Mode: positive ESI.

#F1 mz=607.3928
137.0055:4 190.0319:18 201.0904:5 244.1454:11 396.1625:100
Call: Not annotated. Retention time: 460 s.

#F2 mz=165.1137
83.0604:72[C4H7N2+ (loss of C4H6N2)] 107.0603:15[C6H7N2+ (loss of C2H6N2)] 122.0710:3[C6H8N3+ (loss of C2H5N)] 123.0915:8[C7H11N2+ (loss of CH2N2)] 124.0759:3 124.0868:25[C6H10N3+ (loss of C2H3N)] 147.0916:4 148.0867:64[C8H10N3+ (loss of NH3)] 165.1135:100[C8H13N4+ precursor]
Call: Ion formula C8H13N4+; adduct and structure open. (p = 1.00). Retention time: 460 s.

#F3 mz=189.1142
107.0604:3[C6H7N2+ (loss of C4H6N2)] 121.0761:1[C7H9N2+ (loss of C3H4N2)] 131.0599:2[C8H7N2+ (loss of C2H6N2)] 147.0916:3[C9H11N2+ (loss of CH2N2)] 148.0867:17[C8H10N3+ (loss of C2H3N)] 149.0710:3 149.0947:3 162.1021:2[C9H12N3+ (loss of HCN)] 172.0868:27[C10H10N3+ (loss of NH3)] 189.1139:100[C10H13N4+ precursor]
Call: Ion formula C10H13N4+; adduct and structure open. (p = 1.00). Retention time: 461 s.

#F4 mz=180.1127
97.0760:11[C5H9N2+ (loss of C4H5NO)] 109.0760:4[C6H9N2+ (loss of C3H5NO)] 121.0759:16[C7H9N2+ (loss of C2H5NO)] 122.0602:4[C7H8NO+ (loss of C2H6N2)] 124.0869:5[C6H10N3+ (loss of C3H4O)] 135.0914:5[C8H11N2+ (loss of CH3NO)] 137.1071:4[C8H13N2+ (loss of HNCO)] 138.1023:53[C7H12N3+ (loss of C2H2O)] 139.0863:10[C7H11N2O+ (loss of C2H3N)] 139.0974:6 162.1023:13[C9H12N3+ (loss of H2O)] 163.0863:14[C9H11N2O+ (loss of NH3)] 163.0981:4 180.1124:100[C9H14N3O+ precursor]
Call: Likely formula C9H13N3O ([M+H]+, ion C9H14N3O+). (p = 0.81). Retention time: 461 s.

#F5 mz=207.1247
81.0424:5 83.0604:25[C4H7N2+] 107.0603:11[C6H7N2+] 124.0868:20[C6H10N3+ (loss of C4H5NO)] 125.0709:10[C6H9N2O+ (loss of C4H6N2)] 148.0866:62[C8H10N3+ (loss of C2H5NO)] 149.0709:18[C8H9N2O+ (loss of C2H6N2)] 162.1029:6[C9H12N3+ (loss of CH3NO)] 165.1134:85[C8H13N4+ (loss of C2H2O)] 166.0972:22[C8H12N3O+ (loss of C2H3N)] 167.0813:5 189.1137:6[C10H13N4+ (loss of H2O)] 190.0972:43[C10H12N3O+ (loss of NH3)] 207.1242:100[C10H15N4O+ precursor]
Call: Ion formula C10H15N4O+; adduct and structure open. (p = 1.00). Retention time: 461 s.

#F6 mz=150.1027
107.0604:1[C6H7N2+ (loss of C2H5N)] 109.0760:17[C6H9N2+ (loss of C2H3N)] 110.0600:5 110.0838:20 123.0915:4[C7H11N2+ (loss of HCN)] 133.0759:21[C8H9N2+ (loss of NH3)] 150.1024:100[C8H12N3+ precursor]
Call: Ion formula C8H12N3+; adduct and structure open. (p = 1.00). Retention time: 462 s.

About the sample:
Organism or sample type: Pseudomonas
Mass spectrometer: Q Exactive
Study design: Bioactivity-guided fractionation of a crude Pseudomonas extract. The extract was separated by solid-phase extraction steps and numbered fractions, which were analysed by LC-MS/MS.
Sample: fraction: 9
Dataset: Fractions Pseudomonas
